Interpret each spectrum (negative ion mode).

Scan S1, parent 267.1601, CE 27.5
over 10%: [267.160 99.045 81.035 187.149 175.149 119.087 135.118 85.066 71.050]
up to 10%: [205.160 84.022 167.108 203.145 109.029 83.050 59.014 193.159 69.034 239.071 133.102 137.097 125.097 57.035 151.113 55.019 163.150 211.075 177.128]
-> The ion is C15H23O4-.

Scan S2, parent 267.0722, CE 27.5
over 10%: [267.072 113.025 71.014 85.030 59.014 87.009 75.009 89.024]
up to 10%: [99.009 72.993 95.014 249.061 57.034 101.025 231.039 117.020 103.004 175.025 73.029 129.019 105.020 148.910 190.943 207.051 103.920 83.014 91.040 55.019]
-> The ion is C9H15O9-.

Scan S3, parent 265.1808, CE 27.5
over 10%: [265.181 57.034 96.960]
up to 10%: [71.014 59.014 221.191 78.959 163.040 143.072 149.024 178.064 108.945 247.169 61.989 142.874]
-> Likely formula C16H26O3 ([M-H]-, ion C16H25O3-).

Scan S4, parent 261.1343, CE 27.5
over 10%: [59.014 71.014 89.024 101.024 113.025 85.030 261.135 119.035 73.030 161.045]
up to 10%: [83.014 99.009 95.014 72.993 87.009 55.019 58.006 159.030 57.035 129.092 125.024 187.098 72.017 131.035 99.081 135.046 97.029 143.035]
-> Likely formula C12H22O6 ([M-H]-, ion C12H21O6-).

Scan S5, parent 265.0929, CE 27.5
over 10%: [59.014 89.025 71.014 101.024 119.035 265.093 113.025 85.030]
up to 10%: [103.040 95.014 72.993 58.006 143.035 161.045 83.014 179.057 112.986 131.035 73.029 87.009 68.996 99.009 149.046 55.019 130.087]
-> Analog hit: 2-methylidene-4-[(2R,3R,4S,5S,6R)-3,4,5-trihydroxy-6-(hydroxymethyl)oxan-2-yl]oxybutanoic acid | C=C(CCOC1OC(CO)C(O)C(O)C1O)C(=O)O | [M-H]- | delta -12.0000 | -C. So [M-H]- of C10H18O8.

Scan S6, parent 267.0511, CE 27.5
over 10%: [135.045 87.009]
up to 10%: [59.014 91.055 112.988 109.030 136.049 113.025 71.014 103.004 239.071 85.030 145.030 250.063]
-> Likely formula C12H12O7 ([M-H]-, ion C12H11O7-).

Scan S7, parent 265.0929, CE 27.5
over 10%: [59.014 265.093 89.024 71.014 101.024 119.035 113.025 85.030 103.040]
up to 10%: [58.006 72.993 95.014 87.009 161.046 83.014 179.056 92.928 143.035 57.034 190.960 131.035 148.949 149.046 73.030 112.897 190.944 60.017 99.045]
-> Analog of 2-methylidene-4-[(2R,3R,4S,5S,6R)-3,4,5-trihydroxy-6-(hydroxymethyl)oxan-2-yl]oxybutanoic acid (C=C(CCOC1OC(CO)C(O)C(O)C1O)C(=O)O); mass difference -12.0000, -C. Formula C10H18O8, [M-H]-.

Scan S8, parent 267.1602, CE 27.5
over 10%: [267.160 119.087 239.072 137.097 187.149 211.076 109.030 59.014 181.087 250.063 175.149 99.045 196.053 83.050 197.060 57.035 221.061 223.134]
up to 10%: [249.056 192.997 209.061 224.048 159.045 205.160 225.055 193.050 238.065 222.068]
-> The ion is C15H23O4-.

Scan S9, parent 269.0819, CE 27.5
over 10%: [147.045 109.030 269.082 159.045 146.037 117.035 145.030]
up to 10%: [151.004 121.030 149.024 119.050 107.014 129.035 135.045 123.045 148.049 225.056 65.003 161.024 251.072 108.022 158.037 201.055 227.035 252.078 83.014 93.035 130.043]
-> The ion is C16H13O4-.

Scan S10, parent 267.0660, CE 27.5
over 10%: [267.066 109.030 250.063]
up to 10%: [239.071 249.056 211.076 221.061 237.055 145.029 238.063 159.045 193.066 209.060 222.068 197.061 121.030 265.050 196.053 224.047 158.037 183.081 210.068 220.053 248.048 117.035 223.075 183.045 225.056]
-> The ion is C16H11O4-.

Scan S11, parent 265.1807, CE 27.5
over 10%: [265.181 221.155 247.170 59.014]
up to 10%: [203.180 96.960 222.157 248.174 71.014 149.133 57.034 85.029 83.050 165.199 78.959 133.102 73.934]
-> Level 3: related to FA 20:3;O, with -C4H8 (-56.0626 Da). So [M-H]- of C16H26O3. The scaffold is a hypothesis.

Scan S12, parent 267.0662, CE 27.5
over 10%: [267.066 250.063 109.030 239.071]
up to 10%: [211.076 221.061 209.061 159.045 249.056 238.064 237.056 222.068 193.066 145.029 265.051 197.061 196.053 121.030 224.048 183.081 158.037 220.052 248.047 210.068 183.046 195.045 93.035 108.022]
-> The ion is C16H11O4-.

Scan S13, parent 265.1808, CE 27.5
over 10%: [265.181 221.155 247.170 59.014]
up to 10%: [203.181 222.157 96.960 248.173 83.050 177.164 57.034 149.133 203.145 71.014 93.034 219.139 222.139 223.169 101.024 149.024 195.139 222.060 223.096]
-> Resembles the [M-H]- spectrum of FA 20:3;O (m/z 321.2435); the precursor differs by -C4H8. Formula C16H26O3, [M-H]-. Most simply C4H8 fewer (shorter chain), position undetermined. The formula is firmer than the structure.

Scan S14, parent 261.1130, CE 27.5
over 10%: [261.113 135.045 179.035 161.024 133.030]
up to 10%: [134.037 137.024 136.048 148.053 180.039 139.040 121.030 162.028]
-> Likely formula C15H18O4 ([M-H]-, ion C15H17O4-). Class: Cinnamic acids and derivatives.
Candidates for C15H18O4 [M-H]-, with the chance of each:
- CCC=CCCOC(=O)C=Cc1ccc(O)c(O)c1 (in silico), p=0.16
- cyclohexyl (E)-3-(3,4-dihydroxyphenyl)prop-2-enoate, O=C(C=Cc1ccc(O)c(O)c1)OC1CCCCC1, p=0.13
- none of these, p=0.71

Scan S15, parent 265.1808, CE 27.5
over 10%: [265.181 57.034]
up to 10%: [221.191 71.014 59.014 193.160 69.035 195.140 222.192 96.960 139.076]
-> Likely formula C16H26O3 ([M-H]-, ion C16H25O3-).

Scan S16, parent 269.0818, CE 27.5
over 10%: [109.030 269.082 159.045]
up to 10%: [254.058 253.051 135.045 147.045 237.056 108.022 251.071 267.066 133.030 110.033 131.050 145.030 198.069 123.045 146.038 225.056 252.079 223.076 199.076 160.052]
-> The ion is C16H13O4-.

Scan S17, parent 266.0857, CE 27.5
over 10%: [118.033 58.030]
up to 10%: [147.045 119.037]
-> Likely formula C13H17NO3S ([M-H]-, ion C13H16NO3S-).
Candidates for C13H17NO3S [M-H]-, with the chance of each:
- 2-(2-acetamidoethylsulfanyl)-3-phenylpropanoic acid, CC(=O)NCCSC(Cc1ccccc1)C(=O)O, p=0.27
- none of these, p=0.73

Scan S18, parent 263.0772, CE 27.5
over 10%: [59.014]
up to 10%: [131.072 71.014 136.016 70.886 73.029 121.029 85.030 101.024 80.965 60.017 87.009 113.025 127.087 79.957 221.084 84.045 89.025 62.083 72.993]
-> Likely formula C10H16O8 ([M-H]-, ion C10H15O8-).

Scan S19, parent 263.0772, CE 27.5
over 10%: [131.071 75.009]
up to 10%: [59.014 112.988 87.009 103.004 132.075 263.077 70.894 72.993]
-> Likely formula C10H16O8 ([M-H]-, ion C10H15O8-).

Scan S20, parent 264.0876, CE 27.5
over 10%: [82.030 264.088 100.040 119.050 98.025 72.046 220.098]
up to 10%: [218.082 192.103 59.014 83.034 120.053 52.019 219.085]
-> The ion is C13H14NO5-.

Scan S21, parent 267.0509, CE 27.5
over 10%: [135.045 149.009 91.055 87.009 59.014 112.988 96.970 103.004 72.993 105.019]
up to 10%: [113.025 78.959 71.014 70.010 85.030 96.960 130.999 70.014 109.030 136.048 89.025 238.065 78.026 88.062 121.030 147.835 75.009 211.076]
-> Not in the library, but it fragments like caftaric acid (O=C(C=Cc1ccc(O)c(O)c1)OC(C(=O)O)C(O)C(=O)O) offset by -43.9898 = -CO2. So [M-H]- of C12H12O7. Treat the relationship as a lead only.

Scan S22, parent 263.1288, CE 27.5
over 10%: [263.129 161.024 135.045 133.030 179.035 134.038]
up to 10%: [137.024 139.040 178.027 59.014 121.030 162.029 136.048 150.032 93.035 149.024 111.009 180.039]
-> Likely formula C15H20O4 ([M-H]-, ion C15H19O4-). Class: Cinnamic acids and derivatives.
Candidates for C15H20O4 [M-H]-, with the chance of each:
- hexyl (E)-3-(3,4-dihydroxyphenyl)prop-2-enoate, CCCCCCOC(=O)C=Cc1ccc(O)c(O)c1, p=0.44
- 4-methylpentyl 3-(3,4-dihydroxyphenyl)prop-2-enoate, CC(C)CCCOC(=O)C=Cc1ccc(O)c(O)c1, p=0.04
- none of these, p=0.52

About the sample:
Species named by the depositors: Perilla frutescens
Acquired on: Q Exactive
Study: Reference metabolome of Perilla frutescens, several tissues, redundant spectra removed
